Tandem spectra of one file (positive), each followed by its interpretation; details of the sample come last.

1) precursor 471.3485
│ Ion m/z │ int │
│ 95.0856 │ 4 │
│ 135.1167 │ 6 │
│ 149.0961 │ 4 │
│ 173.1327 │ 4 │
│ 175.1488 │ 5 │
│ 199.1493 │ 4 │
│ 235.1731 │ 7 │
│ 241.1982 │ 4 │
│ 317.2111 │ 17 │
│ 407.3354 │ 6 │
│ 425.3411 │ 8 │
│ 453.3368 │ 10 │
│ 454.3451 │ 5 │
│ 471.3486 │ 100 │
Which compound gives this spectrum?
Ion C30H47O4+, likely [M+H]+ of C30H46O4; structure open. Likely class: Prenol lipids. Estimated probability 0.76. tR 5.5 min.
Chance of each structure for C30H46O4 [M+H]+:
  19% enoxolone, CC1(C(=O)O)CCC2(C)CCC3(C)C(=CC(=O)C4C5(C)CCC(O)C(C)(C)C5CCC43C)C2C1
  5% Dillenic acid A, CC1(C(=O)O)CCC2(C)CCC3(C)C(=CCC4C5(C)CC(O)C(=O)C(C)(C)C5CCC43C)C2C1
  76% none of these
Annotated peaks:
  471.3486 C30H47O4+ (precursor)
  454.3451 C30H46O3+•
  453.3368 C30H45O3+ (H2O lost)
  425.3411 C29H45O2+ (CH2O2 lost)
  317.2111 C20H29O3+
  199.1493 C15H19+
  175.1488 C13H19+
  173.1327 C13H17+
  149.0961 C10H13O+
  135.1167 C10H15+
  95.0856 C7H11+

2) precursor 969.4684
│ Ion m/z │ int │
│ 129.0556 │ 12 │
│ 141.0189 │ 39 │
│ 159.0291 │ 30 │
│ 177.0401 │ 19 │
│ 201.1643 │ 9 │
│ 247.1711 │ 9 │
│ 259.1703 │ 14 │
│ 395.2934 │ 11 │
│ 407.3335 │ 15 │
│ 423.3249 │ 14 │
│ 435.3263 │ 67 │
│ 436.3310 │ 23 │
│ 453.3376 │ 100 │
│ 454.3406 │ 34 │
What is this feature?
Ion C48H73O20+, likely [M+H]+ of C48H72O20; structure open. Estimated probability 0.91. tR 5.6 min.
Chance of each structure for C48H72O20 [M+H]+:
  16% CC1OC(OC2C(OC3C(OC4CCC5(C)C(CCC6(C)C5CC=C5C7CC8(C)CC(OC8=O)C7(C)CCC56C)C4(C)CO)OC(C(=O)O)C(O)C3O)OC(C(=O)O)C(O)C2O)C(O)C(O)C1O
  4% CC1OC(OC2(OC3C(OC4CCC5(C)C(CCC6(C)C5CC=C5C7CC8(C)CC(OC8=O)C7(C)CCC56C)C4(C)CO)OC(C(=O)O)C(O)C3O)CC(O)C(O)C(C(=O)O)O2)C(O)C(O)C1O
  80% none of these
Annotated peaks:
  453.3376 C30H45O3+
  435.3263 C30H43O2+
  407.3335 C29H43O+
  259.1703 C17H23O2+
  247.1711 C16H23O2+
  201.1643 C15H21+
  177.0401 C6H9O6+
  159.0291 C6H7O5+
  141.0189 C6H5O4+
  129.0556 C6H9O3+

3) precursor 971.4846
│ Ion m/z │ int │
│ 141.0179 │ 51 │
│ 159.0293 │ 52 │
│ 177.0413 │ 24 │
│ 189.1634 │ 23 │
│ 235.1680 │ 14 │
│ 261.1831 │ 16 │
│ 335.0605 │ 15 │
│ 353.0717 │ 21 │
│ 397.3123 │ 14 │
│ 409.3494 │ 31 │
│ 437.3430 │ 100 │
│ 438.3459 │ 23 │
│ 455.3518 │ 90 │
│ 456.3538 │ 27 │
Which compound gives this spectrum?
Ion C48H75O20+, likely [M+H]+ of C48H74O20; structure open. Likely class: Prenol lipids. Estimated probability 0.98. tR 5.7 min.
Chance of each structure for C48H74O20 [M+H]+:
  45% CC1OC(OC2C(OC3C(OC4CCC5(C)C(CCC6(C)C5CC=C5C7CC(C)(C(=O)O)CCC7(C)CCC56C)C4(C)CO)OC(C(=O)O)C(O)C3O)OC(C(=O)O)C(O)C2O)C(O)C(O)C1O
  4% CC1OC(OC2C(OC3C(OC4CCC5(C)C(CCC6(C)C5CC=C5C7CC(C)(C(=O)O)CCC7(C)CCC56C)C4(C)CO)OC(C(=O)O)CC3(O)O)OC(C(=O)O)CC2(O)O)C(O)C(O)C1O
  51% none of these
Annotated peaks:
  455.3518 C30H47O3+
  437.3430 C30H45O2+
  409.3494 C29H45O+
  397.3123 C27H41O2+
  353.0717 C12H17O12+
  335.0605 C12H15O11+
  189.1634 C14H21+
  159.0293 C6H7O5+
  141.0179 C6H5O4+

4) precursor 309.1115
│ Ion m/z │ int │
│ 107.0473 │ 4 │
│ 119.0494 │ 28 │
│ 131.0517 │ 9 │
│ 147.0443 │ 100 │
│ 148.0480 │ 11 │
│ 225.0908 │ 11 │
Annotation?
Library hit: Bisdemethoxycurcumin; C19H16O4; [M+H]+; O=C(C=Cc1ccc(O)cc1)CC(=O)C=Cc1ccc(O)cc1. The spectrum does not separate it from 5-hydroxy-1,7-bis(4-hydroxyphenyl)hepta-1,4,6-trien-3-one (O=C(C=Cc1ccc(O)cc1)C=C(O)C=Cc1ccc(O)cc1). Compound class: Phenylpropanoids and polyketides > Diarylheptanoids. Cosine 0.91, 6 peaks. tR 6.0 min.
Annotated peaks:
  225.0908 C15H13O2+ (C4H4O2 lost)
  147.0443 C9H7O2+
  119.0494 C8H7O+

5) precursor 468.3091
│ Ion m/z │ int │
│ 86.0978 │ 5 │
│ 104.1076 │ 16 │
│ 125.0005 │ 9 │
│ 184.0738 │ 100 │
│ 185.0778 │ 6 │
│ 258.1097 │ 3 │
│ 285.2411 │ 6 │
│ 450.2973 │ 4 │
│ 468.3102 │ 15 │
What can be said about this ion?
Level 3: LPC 14:0 | C22H46NO7P | [M+H]+. tR 6.4 min.
Annotated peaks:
  468.3102 C22H47NO7P+ (precursor)
  184.0738 C5H15NO4P+
  125.0005 C2H6O4P+
  104.1076 C5H14NO+

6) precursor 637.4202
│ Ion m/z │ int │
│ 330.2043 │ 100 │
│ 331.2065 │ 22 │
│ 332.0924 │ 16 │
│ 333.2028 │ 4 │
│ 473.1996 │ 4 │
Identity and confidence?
Ion formula C36H58N2NaO6+; adduct and structure open. Estimated probability 0.95. tR 6.4 min.
Annotated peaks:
  330.2043 C18H29NNaO3+

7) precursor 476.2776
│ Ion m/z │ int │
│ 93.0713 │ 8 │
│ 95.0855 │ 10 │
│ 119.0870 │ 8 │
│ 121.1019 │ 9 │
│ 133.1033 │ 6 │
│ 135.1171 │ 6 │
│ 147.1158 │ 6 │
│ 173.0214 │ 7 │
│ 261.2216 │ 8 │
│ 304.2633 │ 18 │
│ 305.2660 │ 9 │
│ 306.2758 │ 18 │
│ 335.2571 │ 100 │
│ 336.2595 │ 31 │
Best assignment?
Fragments are those of a lysophosphatidylethanolamine. Mass fits LPE 18:3, C23H42NO7P, as [M+H]+. tR 6.5 min.
Annotated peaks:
  304.2633 C20H34NO+
  261.2216 C18H29O+
  173.0214 C3H10O6P+
  135.1171 C10H15+
  121.1019 C9H13+
  95.0855 C7H11+

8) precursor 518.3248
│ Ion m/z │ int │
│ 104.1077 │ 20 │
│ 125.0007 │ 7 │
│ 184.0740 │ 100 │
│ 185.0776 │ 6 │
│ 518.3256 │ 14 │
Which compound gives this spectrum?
Lipid: LPC 18:3 (C26H48NO7P, [M+H]+). Double-bond position and branching are not determined. tR 6.5 min.
Annotated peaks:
  518.3256 C26H49NO7P+ (precursor)
  184.0740 C5H15NO4P+
  125.0007 C2H6O4P+
  104.1077 C5H14NO+

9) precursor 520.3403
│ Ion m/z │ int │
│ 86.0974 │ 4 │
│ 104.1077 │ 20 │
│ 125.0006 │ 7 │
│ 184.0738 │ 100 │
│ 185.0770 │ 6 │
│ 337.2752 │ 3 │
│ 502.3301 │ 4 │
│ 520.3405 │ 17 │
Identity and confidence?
Fragments are those of a lysophosphatidylcholine. Mass fits LPC 18:2, C26H50NO7P, as [M+H]+. tR 6.8 min.
Annotated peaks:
  520.3405 C26H51NO7P+ (precursor)
  184.0738 C5H15NO4P+
  125.0006 C2H6O4P+
  104.1077 C5H14NO+
  86.0974 C5H12N+

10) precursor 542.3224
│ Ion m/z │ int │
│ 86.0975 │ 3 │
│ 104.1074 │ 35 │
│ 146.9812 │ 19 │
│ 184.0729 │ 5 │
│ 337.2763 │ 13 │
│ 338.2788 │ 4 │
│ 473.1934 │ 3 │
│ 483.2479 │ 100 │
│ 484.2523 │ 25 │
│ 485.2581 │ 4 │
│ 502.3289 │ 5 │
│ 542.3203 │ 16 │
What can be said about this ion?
Ion C26H50NNaO7P+, likely [M+Na]+ of C26H50NO7P; structure open. Likely class: Glycerophospholipids. Estimated probability 0.99. tR 6.8 min.
Annotated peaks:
  542.3203 C26H50NNaO7P+ (precursor)
  483.2479 C23H41NaO7P+ (C3H9N lost)
  104.1074 C5H14NO+

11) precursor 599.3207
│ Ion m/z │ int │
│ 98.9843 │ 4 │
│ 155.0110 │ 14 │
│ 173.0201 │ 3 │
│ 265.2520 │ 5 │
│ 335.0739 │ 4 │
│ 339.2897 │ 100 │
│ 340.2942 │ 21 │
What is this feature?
Ion C27H52O12P+, likely [M+H]+ of C27H51O12P; structure open. Likely class: Glycerophospholipids. Estimated probability 0.99. tR 6.9 min.
Annotated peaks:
  339.2897 C21H39O3+
  335.0739 C9H20O11P+
  155.0110 C3H8O5P+
  98.9843 H4O4P+

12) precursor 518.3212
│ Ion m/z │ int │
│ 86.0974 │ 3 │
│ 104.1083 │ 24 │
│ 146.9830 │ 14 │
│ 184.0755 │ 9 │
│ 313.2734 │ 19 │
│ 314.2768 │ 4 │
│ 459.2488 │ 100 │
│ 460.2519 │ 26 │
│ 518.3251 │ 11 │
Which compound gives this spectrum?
[M+Na]+ of LPC 16:0, C24H50NO7P. Estimated probability 0.96. tR 7.0 min.
Annotated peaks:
  518.3251 C24H50NNaO7P+ (precursor)
  459.2488 C21H41NaO7P+ (C3H9N lost)
  313.2734 C19H37O3+
  184.0755 C12H10NO+
  146.9830 C2H5NaO4P+
  104.1083 C5H14NO+

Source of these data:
Source given for the study: food metagenome
Instrument: maXis
Preparation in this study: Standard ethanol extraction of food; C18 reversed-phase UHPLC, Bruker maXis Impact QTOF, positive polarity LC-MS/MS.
Run details: extract: ethanol; material: Tamarind_candy; method: C18 UHPLC, positive mode, maXis Impact
Project: GFOP - Food - plate26 fruit/veg mixed
Repository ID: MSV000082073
